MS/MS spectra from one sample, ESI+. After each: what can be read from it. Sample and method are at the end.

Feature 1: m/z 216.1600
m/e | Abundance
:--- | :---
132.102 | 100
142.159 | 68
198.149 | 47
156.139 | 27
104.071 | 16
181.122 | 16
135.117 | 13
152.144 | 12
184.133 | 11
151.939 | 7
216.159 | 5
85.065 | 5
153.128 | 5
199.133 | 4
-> C11H22NO3+; most likely C11H21NO3 as [M+H]+. No structure assigned. Likely class: Carboxylic acids and derivatives. (p = 0.98). RT 5.8 min.
Fragment ions: 85.065 C5H9O+ (loss of C6H13NO2) | 104.071 C4H10NO2+ (loss of C7H12O) | 132.102 C6H14NO2+ (loss of C5H8O) | 135.117 C10H15+ (loss of CH7NO3) | 142.159 C9H20N+ (loss of C2H2O3) | 152.144 C10H18N+ (loss of CH2O2 + H2O) | 153.128 C10H17O+ (loss of CH5NO2) | 156.139 C9H18NO+ (loss of C2H4O2) | 181.122 C11H17O2+ (loss of H2O + NH3) | 184.133 C10H18NO2+ (loss of CH4O) | 198.149 C11H20NO2+ (loss of H2O) | 199.133 C11H19O3+ (loss of NH3) | 216.159 C11H22NO3+ (precursor)

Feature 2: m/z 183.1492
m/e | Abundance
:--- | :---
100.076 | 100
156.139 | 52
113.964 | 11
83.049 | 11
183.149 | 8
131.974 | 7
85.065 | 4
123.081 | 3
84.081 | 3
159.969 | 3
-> C10H19N2O+; most likely C10H18N2O as [M+H]+. No structure assigned. (p = 0.94). RT 5.9 min.
Fragment ions: 83.049 C5H7O+ (loss of C5H12N2) | 85.065 C5H9O+ (loss of C5H10N2) | 100.076 C5H10NO+ (loss of C5H9N) | 156.139 C9H18NO+ (loss of HCN) | 183.149 C10H19N2O+ (precursor)

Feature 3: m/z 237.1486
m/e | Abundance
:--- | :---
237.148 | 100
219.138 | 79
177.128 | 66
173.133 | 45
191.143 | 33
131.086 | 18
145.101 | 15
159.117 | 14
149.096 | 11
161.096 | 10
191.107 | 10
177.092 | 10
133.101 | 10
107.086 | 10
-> Level 3: related to the [M+H]+ ion of parthenolide, C=C1C(=O)OC2C1CCC(C)=CCCC1(C)OC21, with -C (-12.0000 Da). (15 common, 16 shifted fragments) Formula C14H20O3, [M+H]+. The formula is firmer than the structure. RT 5.9 min.
Fragment ions: 107.086 C8H11+ (loss of C6H10O3) | 131.086 C10H11+ (loss of C4H10O3) | 133.101 C10H13+ (loss of C4H8O3) | 145.101 C11H13+ (loss of C3H8O3) | 149.096 C10H13O+ (loss of C4H8O2) | 159.117 C12H15+ (loss of C2H6O3) | 161.096 C11H13O+ (loss of C3H8O2) | 173.133 C13H17+ (loss of CH2O2 + H2O) | 177.092 C11H13O2+ (loss of C3H8O) | 177.128 C12H17O+ (loss of C2H4O2) | 191.107 C12H15O2+ (loss of C2H6O) | 191.143 C13H19O+ (loss of CH2O2) | 219.138 C14H19O2+ (loss of H2O) | 237.148 C14H21O3+ (precursor)

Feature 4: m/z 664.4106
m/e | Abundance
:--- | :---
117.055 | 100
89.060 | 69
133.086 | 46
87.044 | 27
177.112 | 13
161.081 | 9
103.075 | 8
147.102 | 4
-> C29H62NO15+; most likely C29H58O15 as [M+NH4]+. No structure assigned. (p = 0.96). RT 6.0 min.
Candidates for C29H58O15 [M+NH4]+, with the chance of each: CCOCCOCCOCCOCCOCCOCCOCCOCCOCCOCCOCCOCCOCC(=O)OC, p=17% | CCOC(=O)CCOCCOCCOCCOCCOCCOCCOCCOCCOCCOCCOCCOCCO, p=5% | other, p=78%
Fragment ions: 87.044 C4H7O2+ | 89.060 C4H9O2+ | 103.075 C5H11O2+ | 117.055 C5H9O3+ | 133.086 C6H13O3+ | 161.081 C7H13O4+ | 177.112 C8H17O4+

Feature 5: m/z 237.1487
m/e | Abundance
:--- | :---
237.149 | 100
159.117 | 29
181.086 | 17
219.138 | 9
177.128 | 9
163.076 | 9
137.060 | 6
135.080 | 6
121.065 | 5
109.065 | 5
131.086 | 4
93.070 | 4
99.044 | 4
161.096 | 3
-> Ion formula C14H21O3+; adduct and structure open. (p = 1.00). RT 6.1 min.
Fragment ions: 93.070 C7H9+ (loss of C7H12O3) | 99.044 C5H7O2+ (loss of C9H14O) | 109.065 C7H9O+ (loss of C7H12O2) | 121.065 C8H9O+ (loss of C6H12O2) | 131.086 C10H11+ (loss of C4H10O3) | 135.080 C9H11O+ (loss of C5H10O2) | 137.060 C8H9O2+ (loss of C6H12O) | 159.117 C12H15+ (loss of C2H6O3) | 161.096 C11H13O+ (loss of C3H8O2) | 163.076 C10H11O2+ (loss of C4H10O) | 177.128 C12H17O+ (loss of C2H4O2) | 181.086 C10H13O3+ (loss of C4H8) | 219.138 C14H19O2+ (loss of H2O) | 237.149 C14H21O3+ (precursor)

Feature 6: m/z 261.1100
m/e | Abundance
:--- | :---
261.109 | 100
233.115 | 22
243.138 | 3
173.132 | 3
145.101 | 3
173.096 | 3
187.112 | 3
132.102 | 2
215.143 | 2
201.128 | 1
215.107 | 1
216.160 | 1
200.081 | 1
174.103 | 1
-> Ion formula C13H18NaO4+; adduct and structure open. May be an in-source fragment. (p = 0.92). RT 6.1 min.
Fragment ions: 145.101 C11H13+ (loss of C2H5NaO4) | 173.096 C12H13O+ (loss of CH5NaO3) | 187.112 C13H15O+ (loss of H3NaO3) | 233.115 C12H18NaO3+ (loss of CO) | 261.109 C13H18NaO4+ (precursor)

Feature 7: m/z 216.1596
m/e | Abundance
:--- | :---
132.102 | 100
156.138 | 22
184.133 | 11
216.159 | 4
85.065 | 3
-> C11H22NO3+; most likely C11H21NO3 as [M+H]+. No structure assigned. Likely class: Carboxylic acids and derivatives. (p = 0.99). RT 6.3 min.
Fragment ions: 132.102 C6H14NO2+ (loss of C5H8O) | 156.138 C9H18NO+ (loss of C2H4O2) | 184.133 C10H18NO2+ (loss of CH4O) | 216.159 C11H22NO3+ (precursor)

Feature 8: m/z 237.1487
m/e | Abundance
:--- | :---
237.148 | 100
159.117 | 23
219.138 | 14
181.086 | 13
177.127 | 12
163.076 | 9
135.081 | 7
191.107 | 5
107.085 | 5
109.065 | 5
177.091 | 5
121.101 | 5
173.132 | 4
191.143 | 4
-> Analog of parthenolide (C=C1C(=O)OC2C1CCC(C)=CCCC1(C)OC21); mass difference -12.0000, -C. 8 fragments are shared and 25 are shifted. Likely C14H20O3, observed as [M+H]+. The scaffold is a hypothesis. RT 6.4 min.
Fragment ions: 107.085 C8H11+ (loss of C6H10O3) | 109.065 C7H9O+ (loss of C7H12O2) | 121.101 C9H13+ (loss of C5H8O3) | 135.081 C9H11O+ (loss of C5H10O2) | 159.117 C12H15+ (loss of C2H6O3) | 163.076 C10H11O2+ (loss of C4H10O) | 173.132 C13H17+ (loss of CH2O2 + H2O) | 177.091 C11H13O2+ (loss of C3H8O) | 177.127 C12H17O+ (loss of C2H4O2) | 191.107 C12H15O2+ (loss of C2H6O) | 191.143 C13H19O+ (loss of CH2O2) | 219.138 C14H19O2+ (loss of H2O) | 237.148 C14H21O3+ (precursor)

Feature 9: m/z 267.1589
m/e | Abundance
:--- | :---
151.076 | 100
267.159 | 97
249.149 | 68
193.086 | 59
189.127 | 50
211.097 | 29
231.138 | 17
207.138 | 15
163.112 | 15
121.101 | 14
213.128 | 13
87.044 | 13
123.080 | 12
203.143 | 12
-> C15H23O4+; most likely C15H22O4 as [M+H]+. No structure assigned. (p = 0.79). RT 6.4 min.
Fragment ions: 87.044 C4H7O2+ (loss of C11H16O2) | 121.101 C9H13+ (loss of C6H10O4) | 123.080 C8H11O+ (loss of C7H12O3) | 151.076 C9H11O2+ (loss of C6H12O2) | 163.112 C11H15O+ (loss of C4H8O3) | 189.127 C13H17O+ (loss of C2H6O3) | 193.086 C11H13O3+ (loss of C4H10O) | 203.143 C14H19O+ (loss of CH2O2 + H2O) | 207.138 C13H19O2+ (loss of C2H4O2) | 211.097 C11H15O4+ (loss of C4H8) | 213.128 C15H17O+ (loss of 3 H2O) | 231.138 C15H19O2+ (loss of 2 H2O) | 249.149 C15H21O3+ (loss of H2O) | 267.159 C15H23O4+ (precursor)

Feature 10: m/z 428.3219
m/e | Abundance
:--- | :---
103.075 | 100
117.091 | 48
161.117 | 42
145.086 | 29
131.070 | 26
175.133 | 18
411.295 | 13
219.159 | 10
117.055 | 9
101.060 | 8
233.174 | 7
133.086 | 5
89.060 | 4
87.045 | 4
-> C20H46NO8+; most likely C20H42O8 as [M+NH4]+. No structure assigned. Likely class: Glycerolipids. (p = 0.97). RT 6.5 min.
Fragment ions: 89.060 C4H9O2+ | 101.060 C5H9O2+ | 103.075 C5H11O2+ | 117.055 C5H9O3+ | 117.091 C6H13O2+ | 131.070 C6H11O3+ | 133.086 C6H13O3+ | 145.086 C7H13O3+ | 161.117 C8H17O3+ | 175.133 C9H19O3+ | 219.159 C11H23O4+ | 411.295 C20H43O8+ (loss of NH3)

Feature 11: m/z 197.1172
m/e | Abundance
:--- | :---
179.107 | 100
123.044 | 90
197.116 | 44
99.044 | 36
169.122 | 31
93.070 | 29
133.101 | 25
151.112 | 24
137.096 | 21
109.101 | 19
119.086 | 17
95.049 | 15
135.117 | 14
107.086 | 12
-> Ion formula C11H17O3+; adduct and structure open. (p = 1.00). RT 6.6 min.
Fragment ions: 93.070 C7H9+ (loss of C4H8O3) | 95.049 C6H7O+ (loss of C5H10O2) | 99.044 C5H7O2+ (loss of C6H10O) | 107.086 C8H11+ (loss of C3H6O3) | 109.101 C8H13+ (loss of C3H4O3) | 119.086 C9H11+ (loss of C2H6O3) | 123.044 C7H7O2+ (loss of C4H10O) | 133.101 C10H13+ (loss of CH2O2 + H2O) | 135.117 C10H15+ (loss of CH2O3) | 137.096 C9H13O+ (loss of C2H4O2) | 151.112 C10H15O+ (loss of CH2O2) | 169.122 C10H17O2+ (loss of CO) | 179.107 C11H15O2+ (loss of H2O) | 197.116 C11H17O3+ (precursor)

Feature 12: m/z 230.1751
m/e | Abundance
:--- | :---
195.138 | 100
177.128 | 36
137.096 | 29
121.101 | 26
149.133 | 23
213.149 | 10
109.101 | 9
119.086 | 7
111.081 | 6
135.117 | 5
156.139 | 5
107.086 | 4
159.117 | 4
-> C12H24NO3+; most likely C12H20O3 as [M+NH4]+. No structure assigned. Likely class: Lactones. (p = 0.97). RT 6.7 min.
Fragment ions: 107.086 C8H11+ (loss of C4H13NO3) | 109.101 C8H13+ (loss of C4H11NO3) | 111.081 C7H11O+ (loss of C5H13NO2) | 119.086 C9H11+ (loss of C3H13NO3) | 121.101 C9H13+ (loss of C3H11NO3) | 135.117 C10H15+ (loss of C2H9NO3) | 137.096 C9H13O+ (loss of C3H11NO2) | 149.133 C11H17+ (loss of CH7NO3) | 156.139 C9H18NO+ (loss of C3H6O2) | 177.128 C12H17O+ (loss of 2 H2O + NH3) | 195.138 C12H19O2+ (loss of H2O + NH3) | 213.149 C12H21O3+ (loss of NH3)

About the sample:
Organism: Pseudo-nitzschia delicatissima
MS platform: Q-Exactive
Extract: filtered (DOM)
Material: culture dissolved organic matter
Dataset: Pseudonitzschia Metabolomes
Keywords: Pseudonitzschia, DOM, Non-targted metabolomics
